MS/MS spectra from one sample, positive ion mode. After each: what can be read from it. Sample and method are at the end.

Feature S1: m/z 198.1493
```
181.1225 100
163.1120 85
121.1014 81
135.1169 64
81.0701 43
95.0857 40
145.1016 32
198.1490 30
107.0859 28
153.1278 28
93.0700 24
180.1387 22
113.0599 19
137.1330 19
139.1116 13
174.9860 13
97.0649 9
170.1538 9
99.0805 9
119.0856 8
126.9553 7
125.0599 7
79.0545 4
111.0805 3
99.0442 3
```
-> Ion formula probably C11H20NO2+. tR 175 s.
Peaks:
198.1490 precursor
181.1225 C11H17O2+
180.1387 C11H18NO+
170.1538 C10H20NO+
163.1120 C11H15O+
153.1278 C10H17O+
145.1016 C11H13+
139.1116 C9H15O+
137.1330 C10H17+
135.1169 C10H15+
125.0599 C7H9O2+
121.1014 C9H13+
119.0856 C9H11+
113.0599 C6H9O2+
107.0859 C8H11+
99.0805 C6H11O+
97.0649 C6H9O+
95.0857 C7H11+
93.0700 C7H9+
81.0701 C6H9+
79.0545 C6H7+

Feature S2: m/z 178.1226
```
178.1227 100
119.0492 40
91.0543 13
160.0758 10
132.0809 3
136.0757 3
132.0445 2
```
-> Composition C11H16NO+; not identified further. tR 179 s.
Peaks:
178.1227 precursor
136.0757 C8H10NO+
132.0809 C9H10N+
119.0492 C8H7O+
91.0543 C7H7+
Ranked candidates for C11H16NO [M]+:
trimethyl(phenacyl)azanium, C[N+](C)(C)CC(=O)c1ccccc1, p=0.19
[(E)-2-(4-hydroxyphenyl)ethenyl]-trimethylazanium, C[N+](C)(C)C=Cc1ccc(O)cc1, p=0.06
trimethyl-(4-methylbenzoyl)azanium, Cc1ccc(C(=O)[N+](C)(C)C)cc1, p=0.06
(2-formylphenyl)methyl-trimethylazanium, C[N+](C)(C)Cc1ccccc1C=O, p=0.04
something else, p=0.65

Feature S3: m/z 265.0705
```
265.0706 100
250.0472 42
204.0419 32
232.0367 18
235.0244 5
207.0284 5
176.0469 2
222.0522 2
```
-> C13H13O6+; most likely C13H12O6 as [M+H]+. No structure assigned. tR 180 s.
Peaks:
265.0706 precursor
250.0472 C12H10O6+•
235.0244 C11H7O6+
232.0367 C12H8O5+•
207.0284 C10H7O5+
204.0419 C11H8O4+•
Ranked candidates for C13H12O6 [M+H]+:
4-hydroxy-5,6,7-trimethoxynaphthalene-1,2-dione, COc1cc2c(c(OC)c1OC)C(O)=CC(=O)C2=O, p=0.20
4,5-dihydroxy-7,8-dimethoxy-3-methylnaphthalene-1,2-dione, COc1cc(O)c2c(c1OC)C(=O)C(=O)C(C)=C2O, p=0.13
4-hydroxy-5,7,8-trimethoxynaphthalene-1,2-dione, COc1cc(OC)c2c(c1OC)C(=O)C(=O)C=C2O, p=0.08
5,8-dihydroxy-2,3-dimethoxy-6-methylnaphthalene-1,4-dione, COC1=C(OC)C(=O)c2c(O)c(C)cc(O)c2C1=O, p=0.07
5-hydroxy-7,8-dimethoxy-3-methylnaphthalene-1,2,4-trione, COc1cc(O)c2c(c1OC)C(=O)C(=O)C(C)C2=O, p=0.05
something else, p=0.47

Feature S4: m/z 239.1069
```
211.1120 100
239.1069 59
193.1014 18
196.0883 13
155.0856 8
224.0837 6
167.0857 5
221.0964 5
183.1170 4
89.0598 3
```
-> Composition C16H15O2+; not identified further. tR 183 s.
Peaks:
239.1069 precursor
221.0964 C16H13O+
211.1120 C15H15O+
196.0883 C14H12O+•
193.1014 C15H13+
167.0857 C13H11+
155.0856 C12H11+

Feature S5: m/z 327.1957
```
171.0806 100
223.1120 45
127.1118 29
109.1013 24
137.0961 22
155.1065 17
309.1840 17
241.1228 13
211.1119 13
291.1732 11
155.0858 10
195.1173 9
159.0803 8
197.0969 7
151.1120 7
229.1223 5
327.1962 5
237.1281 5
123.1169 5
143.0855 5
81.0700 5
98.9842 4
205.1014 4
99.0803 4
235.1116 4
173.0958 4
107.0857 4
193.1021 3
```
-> Composition C21H27O3+; not identified further. tR 184 s.
Peaks:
327.1962 precursor
309.1840 C21H25O2+
291.1732 C21H23O+
241.1228 C16H17O2+
237.1281 C17H17O+
229.1223 C15H17O2+
223.1120 C16H15O+
211.1119 C15H15O+
197.0969 C14H13O+
195.1173 C15H15+
171.0806 C12H11O+
159.0803 C11H11O+
155.1065 C9H15O2+
155.0858 C12H11+
151.1120 C10H15O+
143.0855 C11H11+
137.0961 C9H13O+
127.1118 C8H15O+
123.1169 C9H15+
109.1013 C8H13+
81.0700 C6H9+

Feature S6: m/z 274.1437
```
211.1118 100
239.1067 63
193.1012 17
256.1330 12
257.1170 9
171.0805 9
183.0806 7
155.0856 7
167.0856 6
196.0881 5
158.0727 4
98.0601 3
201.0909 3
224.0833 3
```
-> Composition C16H20NO3+; not identified further. tR 185 s.
Peaks:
257.1170 C16H17O3+
256.1330 C16H18NO2+
239.1067 C16H15O2+
211.1118 C15H15O+
193.1012 C15H13+
183.0806 C13H11O+
171.0805 C12H11O+
167.0856 C13H11+
155.0856 C12H11+

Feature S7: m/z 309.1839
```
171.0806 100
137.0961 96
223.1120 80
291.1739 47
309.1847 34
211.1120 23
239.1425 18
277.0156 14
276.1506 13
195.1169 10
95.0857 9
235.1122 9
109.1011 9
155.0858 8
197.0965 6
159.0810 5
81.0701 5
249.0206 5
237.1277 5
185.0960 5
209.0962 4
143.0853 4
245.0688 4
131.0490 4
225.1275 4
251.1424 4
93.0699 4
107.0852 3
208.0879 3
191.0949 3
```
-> Composition C21H25O2+; not identified further. tR 185 s.
Peaks:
309.1847 precursor
291.1739 C21H23O+
276.1506 C20H20O+•
239.1425 C17H19O+
237.1277 C17H17O+
235.1122 C17H15O+
223.1120 C16H15O+
211.1120 C15H15O+
209.0962 C15H13O+
197.0965 C14H13O+
195.1169 C15H15+
185.0960 C13H13O+
171.0806 C12H11O+
159.0810 C11H11O+
155.0858 C12H11+
143.0853 C11H11+
137.0961 C9H13O+
109.1011 C8H13+
95.0857 C7H11+
81.0701 C6H9+

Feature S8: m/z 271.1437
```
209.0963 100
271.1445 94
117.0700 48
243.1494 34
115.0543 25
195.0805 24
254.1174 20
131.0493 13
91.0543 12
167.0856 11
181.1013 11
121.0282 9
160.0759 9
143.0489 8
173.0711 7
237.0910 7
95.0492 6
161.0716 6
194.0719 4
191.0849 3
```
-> Composition C16H19N2O2+; not identified further. tR 186 s.
Peaks:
271.1445 precursor
254.1174 C16H16NO2+
243.1494 C15H19N2O+
209.0963 C15H13O+
195.0805 C14H11O+
181.1013 C14H13+
173.0711 C10H9N2O+
167.0856 C13H11+
161.0716 C9H9N2O+
160.0759 C10H10NO+
143.0489 C10H7O+
131.0493 C9H7O+
121.0282 C7H5O2+
117.0700 C9H9+
115.0543 C9H7+
95.0492 C6H7O+
91.0543 C7H7+

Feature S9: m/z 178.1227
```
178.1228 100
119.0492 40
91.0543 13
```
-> Composition C11H16NO+; not identified further. tR 186 s.
Peaks:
178.1228 precursor
119.0492 C8H7O+
91.0543 C7H7+
Ranked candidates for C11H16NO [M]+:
trimethyl(phenacyl)azanium, C[N+](C)(C)CC(=O)c1ccccc1, p=0.19
[(E)-2-(4-hydroxyphenyl)ethenyl]-trimethylazanium, C[N+](C)(C)C=Cc1ccc(O)cc1, p=0.06
trimethyl-(4-methylbenzoyl)azanium, Cc1ccc(C(=O)[N+](C)(C)C)cc1, p=0.06
(2-formylphenyl)methyl-trimethylazanium, C[N+](C)(C)Cc1ccccc1C=O, p=0.04
something else, p=0.65

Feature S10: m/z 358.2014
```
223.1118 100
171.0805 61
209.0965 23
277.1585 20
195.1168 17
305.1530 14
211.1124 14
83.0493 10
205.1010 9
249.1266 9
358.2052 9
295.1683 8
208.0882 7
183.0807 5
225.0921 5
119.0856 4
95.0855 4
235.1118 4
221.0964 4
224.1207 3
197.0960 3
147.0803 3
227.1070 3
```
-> Composition C21H28NO4+; not identified further. tR 191 s.
Peaks:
358.2052 precursor
305.1530 C21H21O2+
295.1683 C20H23O2+
277.1585 C20H21O+
249.1266 C18H17O+
225.0921 C15H13O2+
223.1118 C16H15O+
211.1124 C15H15O+
209.0965 C15H13O+
195.1168 C15H15+
183.0807 C13H11O+
171.0805 C12H11O+
119.0856 C9H11+
83.0493 C5H7O+

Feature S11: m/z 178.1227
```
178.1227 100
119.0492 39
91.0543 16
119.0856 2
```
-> Composition C11H16NO+; not identified further. tR 192 s.
Peaks:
178.1227 precursor
119.0856 C9H11+
119.0492 C8H7O+
91.0543 C7H7+

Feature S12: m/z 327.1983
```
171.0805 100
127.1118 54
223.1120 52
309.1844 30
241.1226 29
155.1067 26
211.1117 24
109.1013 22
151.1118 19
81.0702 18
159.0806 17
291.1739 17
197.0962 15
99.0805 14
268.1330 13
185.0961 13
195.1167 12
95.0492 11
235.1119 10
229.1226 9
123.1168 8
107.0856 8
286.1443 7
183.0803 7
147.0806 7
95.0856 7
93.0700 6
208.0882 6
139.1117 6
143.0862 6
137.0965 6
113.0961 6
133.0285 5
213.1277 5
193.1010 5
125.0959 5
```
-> Composition C21H27O3+; not identified further. tR 193 s.
Peaks:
309.1844 C21H25O2+
291.1739 C21H23O+
241.1226 C16H17O2+
229.1226 C15H17O2+
223.1120 C16H15O+
213.1277 C15H17O+
211.1117 C15H15O+
197.0962 C14H13O+
195.1167 C15H15+
193.1010 C15H13+
185.0961 C13H13O+
183.0803 C13H11O+
171.0805 C12H11O+
159.0806 C11H11O+
155.1067 C9H15O2+
151.1118 C10H15O+
147.0806 C10H11O+
143.0862 C11H11+
139.1117 C9H15O+
137.0965 C9H13O+
133.0285 C8H5O2+
127.1118 C8H15O+
125.0959 C8H13O+
123.1168 C9H15+
113.0961 C7H13O+
109.1013 C8H13+
107.0856 C8H11+
99.0805 C6H11O+
95.0856 C7H11+
95.0492 C6H7O+
93.0700 C7H9+
81.0702 C6H9+

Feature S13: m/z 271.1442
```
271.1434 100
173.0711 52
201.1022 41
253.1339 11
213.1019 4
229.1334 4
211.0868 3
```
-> C16H19N2O2+; most likely C16H18N2O2 as [M+H]+. No structure assigned. tR 194 s.
Peaks:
271.1434 precursor
253.1339 C16H17N2O+
229.1334 C14H17N2O+
213.1019 C13H13N2O+
211.0868 C13H11N2O+
201.1022 C12H13N2O+
173.0711 C10H9N2O+
Ranked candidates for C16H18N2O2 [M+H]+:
CC1(C)C2CCC1(c1nc3ccc(O)cc3[nH]1)C(=O)C2, p=0.10
CC1(C)C2CCC1(c1nc3c(O)cccc3[nH]1)C(=O)C2, p=0.07
CC(=O)C1CC(c2nc3ccccc3c(=O)[nH]2)C1(C)C (in silico), p=0.05
CC(C)C(=O)C1CCCc2nc3ccccc3c(=O)n21, p=0.03
something else, p=0.75

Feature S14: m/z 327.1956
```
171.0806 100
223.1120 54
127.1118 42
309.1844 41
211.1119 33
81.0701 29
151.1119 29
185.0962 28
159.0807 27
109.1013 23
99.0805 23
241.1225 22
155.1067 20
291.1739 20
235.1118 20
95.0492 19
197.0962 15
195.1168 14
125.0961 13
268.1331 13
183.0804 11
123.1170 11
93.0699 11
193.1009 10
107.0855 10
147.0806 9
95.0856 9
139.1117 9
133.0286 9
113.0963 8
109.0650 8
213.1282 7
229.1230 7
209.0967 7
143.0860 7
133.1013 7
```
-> Composition C21H27O3+; not identified further. tR 194 s.
Peaks:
309.1844 C21H25O2+
291.1739 C21H23O+
241.1225 C16H17O2+
229.1230 C15H17O2+
223.1120 C16H15O+
213.1282 C15H17O+
211.1119 C15H15O+
209.0967 C15H13O+
197.0962 C14H13O+
195.1168 C15H15+
193.1009 C15H13+
185.0962 C13H13O+
183.0804 C13H11O+
171.0806 C12H11O+
159.0807 C11H11O+
155.1067 C9H15O2+
151.1119 C10H15O+
147.0806 C10H11O+
143.0860 C11H11+
139.1117 C9H15O+
133.1013 C10H13+
133.0286 C8H5O2+
127.1118 C8H15O+
125.0961 C8H13O+
123.1170 C9H15+
113.0963 C7H13O+
109.1013 C8H13+
109.0650 C7H9O+
107.0855 C8H11+
99.0805 C6H11O+
95.0856 C7H11+
95.0492 C6H7O+
93.0699 C7H9+
81.0701 C6H9+

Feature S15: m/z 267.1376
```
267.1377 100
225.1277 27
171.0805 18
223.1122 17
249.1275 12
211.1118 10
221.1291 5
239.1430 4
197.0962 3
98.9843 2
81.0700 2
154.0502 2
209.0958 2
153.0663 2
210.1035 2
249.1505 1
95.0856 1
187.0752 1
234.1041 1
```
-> Composition C18H19O2+; not identified further. tR 197 s.
Peaks:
267.1377 precursor
249.1275 C18H17O+
239.1430 C17H19O+
225.1277 C16H17O+
223.1122 C16H15O+
211.1118 C15H15O+
209.0958 C15H13O+
197.0962 C14H13O+
171.0805 C12H11O+
81.0700 C6H9+

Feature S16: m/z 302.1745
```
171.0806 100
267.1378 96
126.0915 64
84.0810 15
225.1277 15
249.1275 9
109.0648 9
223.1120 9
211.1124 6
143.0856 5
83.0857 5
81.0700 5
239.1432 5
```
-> C18H24NO3+; most likely C18H23NO3 as [M+H]+. No structure assigned. tR 198 s.
Peaks:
267.1378 C18H19O2+
249.1275 C18H17O+
239.1432 C17H19O+
225.1277 C16H17O+
223.1120 C16H15O+
211.1124 C15H15O+
171.0806 C12H11O+
143.0856 C11H11+
126.0915 C7H12NO+
109.0648 C7H9O+
84.0810 C5H10N+
83.0857 C6H11+
81.0700 C6H9+

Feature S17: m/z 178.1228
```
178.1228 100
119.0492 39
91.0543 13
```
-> Composition C11H16NO+; not identified further. tR 198 s.
Peaks:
178.1228 precursor
119.0492 C8H7O+
91.0543 C7H7+
Ranked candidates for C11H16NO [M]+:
trimethyl(phenacyl)azanium, C[N+](C)(C)CC(=O)c1ccccc1, p=0.19
[(E)-2-(4-hydroxyphenyl)ethenyl]-trimethylazanium, C[N+](C)(C)C=Cc1ccc(O)cc1, p=0.06
trimethyl-(4-methylbenzoyl)azanium, Cc1ccc(C(=O)[N+](C)(C)C)cc1, p=0.06
(2-formylphenyl)methyl-trimethylazanium, C[N+](C)(C)Cc1ccccc1C=O, p=0.04
something else, p=0.65

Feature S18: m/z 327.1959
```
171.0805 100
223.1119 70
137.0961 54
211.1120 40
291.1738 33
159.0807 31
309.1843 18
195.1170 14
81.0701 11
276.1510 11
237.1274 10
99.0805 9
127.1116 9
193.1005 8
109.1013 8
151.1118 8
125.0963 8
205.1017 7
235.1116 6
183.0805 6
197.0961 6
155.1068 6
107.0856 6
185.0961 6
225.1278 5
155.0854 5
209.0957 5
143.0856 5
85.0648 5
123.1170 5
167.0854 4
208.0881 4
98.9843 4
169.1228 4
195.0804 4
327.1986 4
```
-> Composition C21H27O3+; not identified further. tR 200 s.
Peaks:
327.1986 precursor
309.1843 C21H25O2+
291.1738 C21H23O+
276.1510 C20H20O+•
237.1274 C17H17O+
225.1278 C16H17O+
223.1119 C16H15O+
211.1120 C15H15O+
209.0957 C15H13O+
197.0961 C14H13O+
195.1170 C15H15+
195.0804 C14H11O+
193.1005 C15H13+
185.0961 C13H13O+
183.0805 C13H11O+
171.0805 C12H11O+
169.1228 C10H17O2+
167.0854 C13H11+
159.0807 C11H11O+
155.1068 C9H15O2+
155.0854 C12H11+
151.1118 C10H15O+
143.0856 C11H11+
137.0961 C9H13O+
127.1116 C8H15O+
125.0963 C8H13O+
123.1170 C9H15+
109.1013 C8H13+
107.0856 C8H11+
99.0805 C6H11O+
85.0648 C5H9O+
81.0701 C6H9+

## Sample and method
Organism or sample type: Amycolatopsis
Acquired on: Q-Exactive
Preparation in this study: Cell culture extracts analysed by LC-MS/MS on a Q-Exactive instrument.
Study design: Non-targeted MS/MS profiling of extracts from Amycolatopsis cell cultures, with blank runs included.
Method: Q-Exactive LC-MS/MS
Material: cell culture extract
Study: Amycolatopsis Extracts
